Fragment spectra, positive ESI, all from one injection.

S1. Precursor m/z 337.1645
[97.0288,0.53] C5H5O2+
[107.0859,0.23] C8H11+
[119.0856,0.24] C9H11+
[123.0807,0.23] C8H11O+
[145.1016,0.23] C11H13+
[151.0755,0.50] C9H11O2+
[157.1004,0.24]
[159.1169,0.27] C12H15+
[161.0962,0.26] C11H13O+
[175.1117,0.23] C12H15O+
[217.1222,0.29] C14H17O2+
[231.1389,0.26] C15H19O2+
[235.1326,1.00] C14H19O3+
[319.1547,0.23] C18H23O5+ loss of H2O
Identity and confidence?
Composition C18H25O6+; not identified further. Eluted at 6.4 min.

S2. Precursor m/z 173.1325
[81.0703,0.04] C6H9+ loss of C7H8
[91.0548,0.07] C7H7+ loss of C6H10
[93.0700,0.04] C7H9+ loss of C6H8
[105.0703,0.09] C8H9+ loss of C5H8
[117.0701,0.15] C9H9+ loss of C4H8
[119.0856,0.04] C9H11+ loss of C4H6
[131.0857,0.65] C10H11+ loss of C3H6
[145.0645,0.05]
[145.0763,0.07]
[145.1013,0.31] C11H13+ loss of C2H4
[150.0140,0.06]
[158.0730,0.06]
[158.1091,0.05]
[173.1325,1.00] precursor
Best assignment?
Composition C13H17+; not identified further. Eluted at 6.8 min.

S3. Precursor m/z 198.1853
[55.0549,0.29] C4H7+
[57.0705,0.35] C4H9+
[69.0705,0.53] C5H9+
[81.0704,0.29] C6H9+
[83.0861,1.00] C6H11+
[97.0650,0.24] C6H9O+
[97.1014,0.57] C7H13+
[100.0760,0.28] C5H10NO+ loss of C7H14
[107.0859,0.28] C8H11+ loss of C4H13NO
[114.0915,0.22] C6H12NO+ loss of C6H12
[121.1013,0.22] C9H13+ loss of C3H11NO
[163.1479,0.71] C12H19+ loss of H2O + NH3
[181.1581,0.35]
[198.1853,0.75] precursor
Which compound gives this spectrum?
Composition C12H24NO+; not identified further. Class: Fatty Acyls. Eluted at 6.8 min.

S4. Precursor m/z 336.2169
[97.1017,0.08] C7H13+
[105.0703,0.24] C8H9+
[107.0859,0.20] C8H11+
[119.0859,0.08] C9H11+
[124.1122,0.14] C8H14N+
[142.1227,0.24] C8H16NO+
[149.0963,0.06] C10H13O+
[262.2165,0.21] C17H28NO+ loss of C2H2O3
[272.2008,0.25] C18H26NO+ loss of CH2O2 + H2O
[290.2115,1.00] C18H28NO2+ loss of CH2O2
[300.1960,0.08] C19H26NO2+ loss of 2 H2O
[308.2217,0.07]
[318.2066,0.50] C19H28NO3+ loss of H2O
[336.2174,0.58] precursor
Identity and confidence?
Composition C19H30NO4+; not identified further. Eluted at 6.1 min.

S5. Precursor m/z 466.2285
[57.0704,0.08] C4H9+
[69.0342,0.39] C4H5O+
[74.0971,1.00]
[87.0445,0.09] C4H7O2+
[155.0700,0.10] C8H11O3+
[173.0802,0.05]
[219.1024,0.11] C13H15O3+
Best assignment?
Composition C20H36NO11+; not identified further. Class: Carboxylic acids and derivatives. Eluted at 6.6 min.

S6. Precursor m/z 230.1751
[67.0549,0.06] C5H7+
[69.0705,0.25] C5H9+
[79.0548,0.07] C6H7+
[81.0706,0.07] C6H9+
[93.0703,0.10] C7H9+
[95.0859,0.06] C7H11+
[97.0652,0.15] C6H9O+
[107.0859,0.13] C8H11+
[135.1169,0.50] C10H15+ loss of C2H9NO3
[152.1434,0.23] C10H18N+ loss of C2H6O3
[153.1274,0.30] C10H17O+ loss of C2H7NO2
[163.1118,0.08] C11H15O+ loss of CH9NO2
[170.1539,0.12] C10H20NO+ loss of C2H4O2
[198.1488,1.00] C11H20NO2+ loss of CH4O
Identity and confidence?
Likely formula C12H23NO3 ([M+H]+, ion C12H24NO3+). Eluted at 6.7 min.

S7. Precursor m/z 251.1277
[83.0497,0.52] C5H7O+
[107.0859,0.57] C8H11+
[119.0860,0.41] C9H11+
[145.1012,0.54] C11H13+
[149.0961,0.83] C10H13O+
[159.1169,0.53] C12H15+ loss of C2H4O4
[163.1119,0.45] C11H15O+ loss of C3H4O3
[173.0961,0.43] C12H13O+ loss of C2H6O3
[177.0911,0.43] C11H13O2+ loss of C3H6O2
[177.1279,0.43] C12H17O+ loss of C2H2O3
[191.1065,0.65] C12H15O2+ loss of C2H4O2
[205.1225,1.00] C13H17O2+ loss of CH2O2
[233.1165,0.41]
[251.1283,0.85] precursor
What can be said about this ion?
Composition C14H19O4+; not identified further. Eluted at 6.2 min.

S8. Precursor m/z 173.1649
[57.0706,0.75] C4H9+
[74.0970,0.21] C4H12N+ loss of C5H9NO
[100.0761,0.08] C5H10NO+ loss of C4H11N
[117.1025,0.24] C5H13N2O+ loss of C4H8
[130.1591,1.00] C8H20N+ loss of HNCO
[131.0856,0.04]
[145.1012,0.07]
[156.1384,0.11] C9H18NO+ loss of NH3
[173.1649,0.70] precursor
What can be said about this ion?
Likely formula C9H20N2O ([M+H]+, ion C9H21N2O+). Eluted at 6.4 min.
Possible structures for C9H20N2O [M+H]+ (probability): 1,1-dibutylurea, CCCCN(CCCC)C(N)=O 26% | other 74%

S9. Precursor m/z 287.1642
[143.0854,0.26] C11H11+
[145.1012,0.34] C11H13+
[157.1013,0.45] C12H13+
[171.1166,0.32] C13H15+
[185.0958,0.30] C13H13O+
[185.1324,0.27] C14H17+
[199.1122,0.38] C14H15O+ loss of C4H8O2
[199.1477,0.28] C15H19+ loss of C3H4O3
[213.1276,0.34] C15H17O+ loss of C3H6O2
[227.1432,0.37] C16H19O+ loss of C2H4O2
[241.1225,0.27] C16H17O2+ loss of C2H6O
[241.1586,0.38] C17H21O+ loss of CH2O2
[269.1535,0.45] C18H21O2+ loss of H2O
[287.1643,1.00] precursor
What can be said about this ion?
Composition C18H23O3+; not identified further. Eluted at 6.3 min.

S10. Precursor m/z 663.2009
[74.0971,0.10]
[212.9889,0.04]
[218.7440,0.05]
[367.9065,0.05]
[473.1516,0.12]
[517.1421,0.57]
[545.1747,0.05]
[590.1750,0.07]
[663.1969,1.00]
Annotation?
Not annotated. Eluted at 6.8 min.

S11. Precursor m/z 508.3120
[57.0706,0.03]
[74.0971,0.34]
[87.0445,0.08] C4H7O2+
[89.0602,0.67] C4H9O2+
[91.0549,0.06] C7H7+
[93.0704,0.20] C7H9+
[95.0499,0.04]
[121.0650,1.00] C8H9O+
[133.0861,0.30] C6H13O3+
[147.0805,0.06] C10H11O+
[165.0911,0.30] C10H13O2+
[177.1121,0.05] C8H17O4+
[209.1173,0.08] C12H17O3+
[217.9453,0.05]
Identity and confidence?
Composition C24H46NO10+; not identified further. Class: Phenol ethers. Eluted at 6.3 min.

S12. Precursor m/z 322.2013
[69.0341,0.05] C4H5O+
[74.0970,0.09] C4H12N+
[107.0860,0.04] C8H11+
[109.0651,0.04] C7H9O+
[121.0651,0.32] C8H9O+
[121.1014,0.04] C9H13+
[124.0757,0.21] C7H10NO+
[138.0913,0.09] C8H12NO+
[192.1386,0.06] C12H18NO+
[220.1338,0.11] C13H18NO2+
[238.1442,0.05] C13H20NO3+ loss of C5H8O
[286.1808,0.06] C18H24NO2+ loss of 2 H2O
[304.1917,0.41] C18H26NO3+ loss of H2O
[322.2017,1.00] precursor
What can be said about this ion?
Composition C18H28NO4+; not identified further. Eluted at 6.3 min.

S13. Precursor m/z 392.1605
[74.0970,0.80] C4H12N+
[118.0651,0.11] C8H8N+
[130.0654,0.31] C9H8N+
[158.0602,0.21] C10H8NO+
[160.0757,1.00] C10H10NO+
[172.0759,0.30] C11H10NO+
[189.1024,0.96] C11H13N2O+
[199.0870,0.22] C12H11N2O+
[200.0702,0.12] C12H10NO2+
[201.1034,0.19] C12H13N2O+
[202.0867,0.40] C12H12NO2+
[217.0980,0.28] C12H13N2O2+
[227.0822,0.19] C13H11N2O2+
[245.0924,0.30] C13H13N2O3+
What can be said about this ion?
Likely formula C22H21N3O4 ([M+H]+, ion C22H22N3O4+). Eluted at 6.2 min.
Possible structures for C22H21N3O4 [M+H]+ (probability): N#CCCOc1ccc(C2OC(c3c[nH]c4ccccc34)C(=O)NC2CO)cc1 22% | N#CCCOc1ccc(C(O)C2COC(c3c[nH]c4ccccc34)C(=O)N2)cc1 13% | other 65%

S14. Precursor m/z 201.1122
[55.0549,0.71] C4H7+
[83.0498,0.36] C5H7O+
[101.0601,0.90] C5H9O2+
[111.0443,1.00] C6H7O2+ loss of C4H10O2
[129.0548,0.62] C6H9O3+ loss of C4H8O
[131.0857,0.17]
[145.1011,0.26]
[147.0653,0.16] C6H11O4+ loss of C4H6
[155.0856,0.12]
[159.0802,0.18]
[159.1172,0.19]
[173.0964,0.26]
[173.1329,0.18]
[201.1117,0.62] precursor
Which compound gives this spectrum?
Composition C10H17O4+; not identified further. Eluted at 6.1 min.

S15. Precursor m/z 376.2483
[74.0970,0.15] C4H12N+
[96.0447,0.09] C5H6NO+
[164.1071,1.00] C10H14NO+
[376.2512,0.13] precursor
What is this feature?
Composition C22H34NO4+; not identified further. Eluted at 6.5 min.

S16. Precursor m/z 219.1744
[119.0859,0.03] C9H11+
[121.1014,0.03] C9H13+ loss of C6H10O
[131.0856,0.02] C10H11+ loss of C5H12O
[133.1012,0.03] C10H13+ loss of C5H10O
[145.1011,0.03] C11H13+ loss of C4H10O
[149.0962,0.02] C10H13O+ loss of C5H10
[159.1169,0.04] C12H15+ loss of C3H8O
[163.0754,0.02]
[164.0833,0.03]
[173.0963,0.02]
[173.1324,0.03] C13H17+ loss of C2H6O
[177.0910,0.12]
[203.1431,0.29] C14H19O+ loss of CH4
[219.1743,1.00] precursor
What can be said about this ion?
Composition C15H23O+; not identified further. Eluted at 6.2 min.

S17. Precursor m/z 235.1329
[105.0703,0.42] C8H9+
[119.0857,0.50] C9H11+
[133.1012,0.45] C10H13+
[145.1014,0.34] C11H13+ loss of C3H6O3
[147.0806,0.54] C10H11O+ loss of C4H8O2
[147.1171,0.53] C11H15+ loss of C3H4O3
[161.0962,0.45] C11H13O+ loss of C3H6O2
[161.1324,0.35] C12H17+ loss of C2H2O3
[175.0753,0.45] C11H11O2+ loss of C3H8O
[175.1118,0.59] C12H15O+ loss of C2H4O2
[189.0913,0.45] C12H13O2+ loss of C2H6O
[189.1275,0.72] C13H17O+ loss of CH2O2
[217.1220,0.48] C14H17O2+ loss of H2O
[235.1328,1.00] precursor
Identity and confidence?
Level 3: related to the [M+H]+ ion of Damsin, C=C1C(=O)OC2C1CCC(C)C1CCC(=O)C12C, with -CH2 (-14.0157 Da). 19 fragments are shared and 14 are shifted. That gives C14H18O3 ([M+H]+). The link is tentative. Eluted at 6.1 min.

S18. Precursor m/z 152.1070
[96.0448,1.00] C5H6NO+ loss of C4H8
[109.0525,0.10] C6H7NO+•
[110.0606,0.09] C6H8NO+ loss of C3H6
[124.0754,0.03]
[152.1068,0.77] precursor
Identity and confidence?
Composition C9H14NO+; not identified further. Eluted at 6.1 min.

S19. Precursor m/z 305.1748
[107.0859,0.32] C8H11+
[157.1010,0.31] C12H13+
[159.1165,0.34] C12H15+
[161.0962,0.31] C11H13O+
[171.1167,0.29] C13H15+
[173.0965,0.37] C12H13O+
[201.1275,0.55] C14H17O+
[229.1220,0.34] C15H17O2+ loss of C3H8O2
[245.1539,0.46] C16H21O2+ loss of C2H4O2
[247.1321,0.32]
[259.1693,0.39] C17H23O2+ loss of CH2O2
[263.1638,0.29]
[287.1645,0.83] C18H23O3+ loss of H2O
[305.1749,1.00] precursor
Annotation?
Composition C18H25O4+; not identified further. Eluted at 6.6 min.

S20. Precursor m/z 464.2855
[57.0707,0.06] C4H9+
[74.0971,0.54]
[87.0448,0.06] C4H7O2+
[89.0602,0.57] C4H9O2+
[91.0549,0.05] C7H7+
[93.0704,0.18] C7H9+
[95.0495,0.04]
[121.0651,1.00] C8H9O+
[133.0861,0.24] C6H13O3+
[147.0808,0.07] C10H11O+
[165.0911,0.31] C10H13O2+
[177.1124,0.04] C8H17O4+
[209.1171,0.09] C12H17O3+
[218.0897,0.07]
Identity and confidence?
Composition C22H42NO9+; not identified further. Class: Phenol ethers. Eluted at 6.2 min.

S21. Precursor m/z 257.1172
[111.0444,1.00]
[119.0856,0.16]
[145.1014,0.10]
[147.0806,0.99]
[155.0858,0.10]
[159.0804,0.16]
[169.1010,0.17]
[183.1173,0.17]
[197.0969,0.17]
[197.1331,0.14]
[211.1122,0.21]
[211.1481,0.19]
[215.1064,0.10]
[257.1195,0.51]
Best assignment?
Unknown. Eluted at 6.2 min.

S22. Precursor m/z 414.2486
[57.0705,0.08] C4H9+
[74.0970,1.00] C4H12N+
[83.0497,0.13] C5H7O+
[95.0497,0.08] C6H7O+
[95.0861,0.09] C7H11+
[97.0652,0.06] C6H9O+
[109.0651,0.07] C7H9O+
[123.0808,0.08] C8H11O+
[125.0599,0.08] C7H9O2+
[133.1013,0.06] C10H13+
[137.0964,0.06] C9H13O+
[143.0704,0.10] C7H11O3+
[165.0909,0.13] C10H13O2+
[183.1019,0.12] C10H15O3+
What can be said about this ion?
Composition C21H36NO7+; not identified further. Eluted at 6.3 min.

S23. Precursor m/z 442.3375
[57.0342,0.05] C3H5O+
[57.0705,0.06] C4H9+
[59.0498,1.00] C3H7O+
[74.0970,0.60]
[117.0911,0.26] C6H13O2+
[175.1325,0.07] C9H19O3+
Best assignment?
Composition C21H48NO8+; not identified further. Eluted at 6.2 min.

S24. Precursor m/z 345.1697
[93.0705,0.24] C7H9+
[105.0703,0.22] C8H9+
[119.0852,0.25] C9H11+
[145.1014,0.20] C11H13+
[183.1171,0.20] C14H15+
[199.1122,0.20] C14H15O+
[239.1429,0.24] C17H19O+
[253.1597,0.23] C18H21O+ loss of C2H4O4
[257.1540,0.20] C17H21O2+ loss of C3H4O3
[281.1538,0.38] C19H21O2+ loss of CH2O2 + H2O
[285.1497,0.22] C18H21O3+ loss of C2H4O2
[299.1643,0.42] C19H23O3+ loss of CH2O2
[327.1595,0.38] C20H23O4+ loss of H2O
[345.1686,1.00] precursor
What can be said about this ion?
Composition C20H25O5+; not identified further. Eluted at 6.2 min.

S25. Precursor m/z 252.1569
[81.0707,0.07] C6H9+
[93.0707,0.05] C7H9+
[104.1071,0.08] C5H14NO+
[149.0962,0.18] C10H13O+
[160.1203,0.05]
[163.1116,0.08] C11H15O+ loss of CH8NNaO2
[229.0542,0.11]
[252.1571,1.00] precursor
Which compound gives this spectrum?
Likely formula C12H23NO3 ([M+Na]+, ion C12H23NNaO3+). Another ion of the same compound would help confirm this. Eluted at 6.7 min.

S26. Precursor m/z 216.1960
[55.0549,0.37] C4H7+
[57.0706,0.24] C4H9+
[69.0705,0.50] C5H9+
[81.0704,0.44] C6H9+
[83.0861,1.00] C6H11+
[95.0860,0.34] C7H11+
[97.0652,0.29] C6H9O+
[97.1016,0.61] C7H13+
[107.0858,0.40] C8H11+
[111.0809,0.21] C7H11O+
[121.1015,0.32] C9H13+ loss of C3H13NO2
[125.0961,0.20]
[163.1481,0.94] C12H19+ loss of 2 H2O + NH3
[181.1586,0.41] C12H21O+ loss of H2O + NH3
Identity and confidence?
Composition C12H26NO2+; not identified further. Class: Fatty Acyls. Eluted at 6.1 min.

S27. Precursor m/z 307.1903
[109.1015,0.14] C8H13+
[119.0857,0.15] C9H11+
[123.0804,0.22] C8H11O+
[141.0544,0.21] C7H9O3+
[151.0754,1.00] C9H11O2+
[165.0911,0.18] C10H13O2+
[187.1119,0.13] C13H15O+
[189.1275,0.34] C13H17O+
[201.1274,0.13] C14H17O+
[207.1380,0.35] C13H19O2+
[231.1381,0.38] C15H19O2+ loss of C3H8O2
[249.1484,0.21] C15H21O3+ loss of C3H6O
[261.1488,0.15] C16H21O3+ loss of C2H6O
[307.1905,0.31] precursor
Annotation?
Composition C18H27O4+; not identified further. Eluted at 6.4 min.

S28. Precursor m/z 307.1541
[107.0857,0.21] C8H11+
[109.0654,0.23] C7H9O+
[123.0806,0.21] C8H11O+
[145.1007,0.21] C11H13+
[151.0753,1.00] C9H11O2+
[159.1173,0.23] C12H15+
[161.0960,0.18] C11H13O+
[187.1122,0.19] C13H15O+
[189.1275,0.27] C13H17O+
[207.1380,0.39] C13H19O2+
[243.1380,0.23] C16H19O2+ loss of CH2O2 + H2O
[289.1434,0.23] C17H21O4+ loss of H2O
[289.1797,0.19]
[307.1538,0.39] precursor
Annotation?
Composition C17H23O5+; not identified further. Eluted at 6.3 min.

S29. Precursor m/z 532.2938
[57.0705,0.16] C4H9+
[74.0970,1.00] C4H12N+
[107.0857,0.20] C8H11+
[126.0220,0.83] C2H8NO3S+
[147.1168,0.14] C11H15+
[159.1165,0.19] C12H15+
[171.1168,0.17] C13H15+
[197.1324,0.21] C15H17+
[199.1477,0.16]
[217.1323,0.40]
[253.1947,0.24]
[307.2417,0.39]
[335.2367,0.25]
[478.2640,0.56] C26H40NO5S+ loss of 3 H2O
What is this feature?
Likely formula C26H45NO8S ([M+H]+, ion C26H46NO8S+). Class: Steroids and steroid derivatives. Eluted at 6.8 min.

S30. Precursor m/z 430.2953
[57.0705,0.13] C4H9+
[74.0970,1.00] C4H12N+
[81.0340,0.12] C5H5O+
[93.0704,0.17] C7H9+
[95.0496,0.19] C6H7O+
[95.0858,0.12] C7H11+
[96.0812,0.88] C6H10N+
[107.0858,0.13] C8H11+
[109.0650,0.16] C7H9O+
[112.0760,0.97] C6H10NO+
[119.0858,0.12] C9H11+
[121.0650,0.11] C8H9O+
[218.8826,0.10]
[430.2945,0.25] precursor
What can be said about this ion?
Composition C26H40NO4+; not identified further. Eluted at 6.5 min.

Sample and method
Source given for the study: environmental samples
Mass spectrometer: Q Exactive HF
Preparation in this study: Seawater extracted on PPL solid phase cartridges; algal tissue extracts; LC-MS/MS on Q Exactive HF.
Material: seawater dissolved organic matter
Water position: Benthos
Setting: kelp forest site 2
Extract: PPL solid phase extraction
Project: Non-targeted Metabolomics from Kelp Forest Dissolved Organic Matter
